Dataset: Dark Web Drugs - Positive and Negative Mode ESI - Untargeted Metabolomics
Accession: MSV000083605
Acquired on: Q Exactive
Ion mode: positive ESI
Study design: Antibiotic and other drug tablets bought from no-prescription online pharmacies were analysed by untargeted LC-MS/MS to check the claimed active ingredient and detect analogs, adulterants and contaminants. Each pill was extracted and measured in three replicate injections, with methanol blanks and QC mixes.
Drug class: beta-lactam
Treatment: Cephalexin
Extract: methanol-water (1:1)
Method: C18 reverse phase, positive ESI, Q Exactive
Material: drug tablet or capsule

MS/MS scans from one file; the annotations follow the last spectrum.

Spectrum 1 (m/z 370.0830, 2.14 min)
106.0651	25	C7H8N+
123.9827	257	C3H3NNaOS+
128.0469	53	C7H7NNa+
136.0368	122	C5H7NNaO2+
150.0345	14
158.0272	11
173.0682	16
176.0138	32
180.0088	497
183.0531	11
191.0249	16
193.0404	10
196.0367	222	C10H7NNaO2+
197.0680	49	C10H10N2NaO+
213.0634	64	C10H10N2NaO2+
229.0406	17
230.0482	40	C9H12NO4S+
231.0561	160	C10H12N2NaOS+
237.0305	21	C8H10N2NaO3S+
240.0089	182	C11H7NNaO2S+
257.0352	19
265.0238	15
283.0872	91	C14H16N2NaOS+ (C2HNO3 lost)
326.0931	60	C15H17N3NaO2S+ (CO2 lost)
327.0780	35	C15H16N2NaO3S+ (HNCO lost)
336.0948	26	C16H15N3NaO4+ (H2S lost)
352.0719	15
370.0830	999	C16H17N3NaO4S+ precursor
Spectrum 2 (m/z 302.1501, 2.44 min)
65.0187	18
70.0653	31
72.9612	18
79.0544	22
80.9940	24
82.0654	26
91.9056	24
106.0651	999	C7H8N+
109.0760	110	C6H9N2+
137.0710	117	C7H9N2O+
138.9936	24
152.0694	26
153.0652	39
155.0818	49	C7H11N2O2+
167.0816	43	C8H11N2O2+
169.0966	125	C8H13N2O2+
219.7848	24
243.1119	38
253.0974	24
285.1244	36
302.1498	40	C16H20N3O3+ precursor
Spectrum 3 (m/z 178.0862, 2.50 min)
51.0144	42
58.0655	229	C3H8N+
89.8826	67
91.0542	520	C7H7+ (C3H5NO2 lost)
97.1079	50
118.0650	999	C8H8N+ (C2H4O2 lost)
119.0492	532	C8H7O+ (C2H5NO lost)
121.0647	67	C8H9O+ (C2H3NO lost)
178.0860	663	C10H12NO2+ precursor
Spectrum 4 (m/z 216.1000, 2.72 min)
51.0541	25
143.0605	95
157.0261	999	C8H6NaO2+ (C3H9N lost)
189.0665	55
216.0995	215	C11H15NNaO2+ precursor
Spectrum 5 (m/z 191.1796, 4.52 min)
53.9536	15
57.0702	26
67.0549	18
69.0702	77	C5H9+
83.0858	149	C6H11+
93.0699	45	C7H9+ (C7H14 lost)
95.0855	47	C7H11+ (C7H12 lost)
97.1013	30
105.9630	87
107.0854	159	C8H11+ (C6H12 lost)
109.1010	67	C8H13+ (C6H10 lost)
119.0854	38
121.1012	258	C9H13+ (C5H10 lost)
135.1168	999	C10H15+ (C4H8 lost)
139.9816	21
149.1321	122	C11H17+ (C3H6 lost)
167.9768	50
191.1794	400	C14H23+ precursor
Spectrum 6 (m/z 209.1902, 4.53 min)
57.0703	95	C4H9+
59.0496	34	C3H7O+
69.0701	37	C5H9+
83.0492	28	C5H7O+
83.0856	134	C6H11+
84.9597	141
85.1012	197	C6H13+
93.0697	32	C7H9+
95.0854	134	C7H11+
97.0647	24	C6H9O+
97.1009	25	C7H13+
102.9698	23
107.0855	104	C8H11+
109.1012	89	C8H13+
111.0803	49	C7H11O+ (C7H14 lost)
117.9593	58
121.1012	73	C9H13+ (C5H12O lost)
123.1168	24	C9H15+ (C5H10O lost)
125.0960	191	C8H13O+ (C6H12 lost)
135.1167	217	C10H15+ (C4H10O lost)
135.9694	27
139.1112	24	C9H15O+ (C5H10 lost)
143.9965	41
149.1328	28	C11H17+ (C3H8O lost)
153.1273	203	C10H17O+ (C4H8 lost)
167.1434	80	C11H19O+ (C3H6 lost)
191.1788	52	C14H23+ (H2O lost)
209.1899	999	C14H25O+ precursor
Spectrum 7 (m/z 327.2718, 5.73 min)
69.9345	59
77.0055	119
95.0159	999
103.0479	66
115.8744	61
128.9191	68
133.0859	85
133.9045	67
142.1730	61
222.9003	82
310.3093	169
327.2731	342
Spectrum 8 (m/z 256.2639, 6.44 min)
52.0202	57
88.0757	153	C4H10NO+
96.9290	69
102.0910	134	C5H12NO+
193.8090	70
199.1258	66
256.2633	999	C16H34NO+ precursor

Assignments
1 (370.0830): Ion C16H17N3NaO4S+, likely [M+Na]+ of C16H17N3O4S; structure open. Likely class: Lactams. (p = 1.00)
2 (302.1501): Tentative composition C16H20N3O3+.
3 (178.0862): Ion C10H12NO2+, likely [M+H]+ of C10H11NO2; structure open.
4 (216.1000): Composition C11H15NNaO2+; not identified further. This ion alone may not settle the call. (p = 0.97)
5 (191.1796): Composition C14H23+; not identified further. (p = 1.00)
6 (209.1902): Composition C14H25O+; not identified further.
Possible structures for C14H26O2 [M+H-H2O]+ (probability): 2,4,7,9-Tetramethyl-5-decyne-4,7-diol, CC(C)CC(C)(O)C#CC(C)(O)CC(C)C, p=0.30; none of these, p=0.70
7 (327.2718): Unassigned.
8 (256.2639): Composition C16H34NO+; not identified further. (p = 0.95).
Possible structures for C16H33NO [M+H]+ (probability): N-tetradecylacetamide, CCCCCCCCCCCCCCNC(C)=O, p=0.20; N-(12-methyltridecyl)acetamide, CC(=O)NCCCCCCCCCCCC(C)C, p=0.10; Palmitamide, CCCCCCCCCCCCCCCC(N)=O, p=0.08; N-dodecylbutanamide, CCCCCCCCCCCCNC(=O)CCC, p=0.04; none of these, p=0.58
